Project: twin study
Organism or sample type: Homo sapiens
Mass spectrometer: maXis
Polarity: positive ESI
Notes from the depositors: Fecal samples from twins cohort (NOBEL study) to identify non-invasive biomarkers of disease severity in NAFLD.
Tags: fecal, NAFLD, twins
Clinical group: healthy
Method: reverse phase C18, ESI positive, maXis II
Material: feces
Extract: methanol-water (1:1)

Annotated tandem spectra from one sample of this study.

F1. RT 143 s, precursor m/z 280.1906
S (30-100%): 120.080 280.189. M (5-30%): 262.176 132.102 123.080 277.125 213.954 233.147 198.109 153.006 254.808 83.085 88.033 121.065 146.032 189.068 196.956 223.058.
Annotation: Ion C16H26NO3+, likely [M+H]+ of C16H25NO3; structure open. Confidence 0.93.
Peaks: 280.189 = precursor; 132.102 = C6H14NO2+; 123.080 = C8H11O+; 121.065 = C8H9O+; 120.080 = C8H10N+; 83.085 = C6H11+

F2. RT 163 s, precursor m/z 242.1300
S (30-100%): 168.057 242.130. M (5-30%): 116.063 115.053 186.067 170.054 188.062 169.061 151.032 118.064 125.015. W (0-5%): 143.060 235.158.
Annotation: Best structure, with high confidence: threo-Dihydrobupropion, CC(NC(C)(C)C)C(O)c1cccc(Cl)c1 (C13H20ClNO, [M+H]+). Likely class: Benzene and substituted derivatives. Confidence 0.93.
Peaks: 242.130 = precursor; 186.067 = C9H13ClNO+ from *NC(C)C(O)c1cccc(Cl)c1; 168.057 = C9H11ClN+ loss of C4H10O; 125.015 = C7H6Cl+ chlorobenzyl; 118.064 = C8H8N+; 116.063 = C9H8+•
Ranked candidates for C13H20ClNO [M+H]+: threo-Dihydrobupropion, CC(NC(C)(C)C)C(O)c1cccc(Cl)c1: 0.93; other: 0.07

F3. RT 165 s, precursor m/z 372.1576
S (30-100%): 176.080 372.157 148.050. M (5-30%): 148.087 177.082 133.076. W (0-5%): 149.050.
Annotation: Tentative: Trazodone (C19H22ClN5O, [M+H]+), O=c1n(CCCN2CCN(c3cccc(Cl)c3)CC2)nc2ccccn12, or a close isomer. (Diazinanes).
Peaks: 372.157 = precursor; 176.080 = C9H10N3O+; 148.087 = C8H10N3+; 148.050 = C7H6N3O+; 133.076 = C8H9N2+

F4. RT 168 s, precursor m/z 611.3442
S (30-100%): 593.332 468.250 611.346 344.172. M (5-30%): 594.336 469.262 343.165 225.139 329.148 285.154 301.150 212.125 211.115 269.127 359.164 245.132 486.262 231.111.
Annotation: Ion C33H47N4O7+, likely [M+H]+ of C33H46N4O7; structure open. Likely class: Tetrapyrroles and derivatives. Confidence 0.93.
Peaks: 611.346 = precursor; 593.332 = C33H45N4O6+ loss of H2O; 486.262 = C31H36NO4+; 469.262 = C22H37N4O7+; 359.164 = C24H23O3+; 343.165 = C19H23N2O4+; 329.148 = C18H21N2O4+; 301.150 = C12H21N4O5+; 285.154 = C12H21N4O4+; 269.127 = C16H17N2O2+; 245.132 = C19H17+; 231.111 = C13H15N2O2+; 225.139 = C15H17N2+

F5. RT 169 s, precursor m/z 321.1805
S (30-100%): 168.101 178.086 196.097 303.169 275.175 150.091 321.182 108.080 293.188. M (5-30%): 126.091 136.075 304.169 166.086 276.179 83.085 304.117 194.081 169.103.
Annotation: Ion C17H25N2O4+, likely [M+H]+ of C17H24N2O4; structure open. Confidence 0.90.
Peaks: 321.182 = precursor; 303.169 = C17H23N2O3+ loss of H2O; 275.175 = C16H23N2O2+ loss of CH2O2; 196.097 = C10H14NO3+; 194.081 = C10H12NO3+; 178.086 = C10H12NO2+; 168.101 = C9H14NO2+; 166.086 = C9H12NO2+; 150.091 = C9H12NO+; 136.075 = C8H10NO+; 126.091 = C7H12NO+; 108.080 = C7H10N+; 83.085 = C6H11+

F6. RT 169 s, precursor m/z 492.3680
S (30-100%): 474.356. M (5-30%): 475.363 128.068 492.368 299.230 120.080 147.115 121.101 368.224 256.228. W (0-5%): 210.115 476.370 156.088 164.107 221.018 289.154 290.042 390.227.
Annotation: The ion is C29H50NO5+. Confidence 0.91.
Peaks: 492.368 = precursor; 475.363 = C29H49NO4+•; 474.356 = C29H48NO4+ loss of H2O; 164.107 = C10H14NO+; 121.101 = C9H13+; 120.080 = C8H10N+

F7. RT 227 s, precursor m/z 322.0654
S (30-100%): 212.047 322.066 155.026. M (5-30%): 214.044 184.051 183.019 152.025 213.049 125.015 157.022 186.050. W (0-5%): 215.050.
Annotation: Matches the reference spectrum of Clopidogrel. Formula C16H16ClNO2S, ion [M+H]+, structure COC(=O)C(c1ccccc1Cl)N1CCc2sccc2C1. Class: Organic acids and derivatives > Carboxylic acids and derivatives.
Peaks: 322.066 = precursor; 214.044 = C10H13ClNS+; 212.047 = C10H11ClNO2+; 184.051 = C9H11ClNO+; 155.026 = C8H8ClO+; 152.025 = C8H7ClN+; 125.015 = C7H6Cl+ chlorobenzyl

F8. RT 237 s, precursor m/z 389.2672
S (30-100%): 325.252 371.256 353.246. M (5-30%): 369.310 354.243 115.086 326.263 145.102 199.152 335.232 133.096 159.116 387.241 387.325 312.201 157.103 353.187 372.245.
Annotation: The ion is C24H37O4+. Confidence 0.99.
Peaks: 371.256 = C24H35O3+ loss of H2O; 353.246 = C24H33O2+ loss of 2 H2O; 325.252 = C23H33O+ loss of CH2O2 + H2O; 159.116 = C12H15+
Ranked candidates for C24H36O4 [M+H]+: 3,12-Diketocholanic acid, CC(CCC(=O)O)C1CCC2C3CCC4CC(=O)CCC4(C)C3CC(=O)C12C: 0.14; other: 0.86

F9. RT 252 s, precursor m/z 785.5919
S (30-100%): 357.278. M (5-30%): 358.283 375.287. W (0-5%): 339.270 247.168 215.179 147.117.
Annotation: The ion is C48H81O8+. Likely class: Steroids and steroid derivatives. Confidence 1.00.
Peaks: 375.287 = C24H39O3+; 357.278 = C24H37O2+; 247.168 = C16H23O2+; 215.179 = C16H23+

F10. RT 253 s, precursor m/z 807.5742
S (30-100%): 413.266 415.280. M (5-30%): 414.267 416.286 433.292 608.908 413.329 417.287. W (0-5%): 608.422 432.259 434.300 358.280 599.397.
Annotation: The ion is C48H80NaO8+. Likely class: Steroids and steroid derivatives. Confidence 0.96.

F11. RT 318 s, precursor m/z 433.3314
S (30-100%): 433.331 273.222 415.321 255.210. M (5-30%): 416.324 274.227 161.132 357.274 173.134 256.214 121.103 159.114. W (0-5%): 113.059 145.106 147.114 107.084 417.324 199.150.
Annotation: Ion C27H45O4+, likely [M+H]+ of C27H44O4; structure open. Confidence 0.96.
Peaks: 433.331 = precursor; 415.321 = C27H43O3+ loss of H2O; 273.222 = C19H29O+; 255.210 = C19H27+; 161.132 = C12H17+; 113.059 = C6H9O2+; 107.084 = C8H11+

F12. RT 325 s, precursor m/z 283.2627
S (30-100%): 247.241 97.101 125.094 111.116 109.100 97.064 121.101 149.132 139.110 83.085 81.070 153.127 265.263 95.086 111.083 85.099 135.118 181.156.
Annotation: The ion is C18H35O2+. Likely class: Fatty Acyls. Confidence 1.00.
Peaks: 247.241 = C18H31+ loss of 2 H2O; 153.127 = C10H17O+; 149.132 = C11H17+; 121.101 = C9H13+; 111.116 = C8H15+; 109.100 = C8H13+; 97.101 = C7H13+; 97.064 = C6H9O+; 95.086 = C7H11+; 83.085 = C6H11+; 81.070 = C6H9+

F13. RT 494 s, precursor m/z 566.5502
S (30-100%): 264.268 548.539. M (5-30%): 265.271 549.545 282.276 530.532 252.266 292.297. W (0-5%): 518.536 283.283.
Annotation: Fragments are those of a ceramide. Mass fits Cer 18:1;O2/18:0, C36H71NO3, as [M+H]+.
Peaks: 548.539 = C36H70NO2+ loss of H2O; 292.297 = C20H38N+; 282.276 = C18H36NO+; 264.268 = C18H34N+

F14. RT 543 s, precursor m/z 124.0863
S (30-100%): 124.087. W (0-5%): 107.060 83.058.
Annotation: The ion is C6H10N3+. Likely class: Diazines. Confidence 0.99.
Peaks: 124.087 = precursor; 107.060 = C6H7N2+ loss of NH3
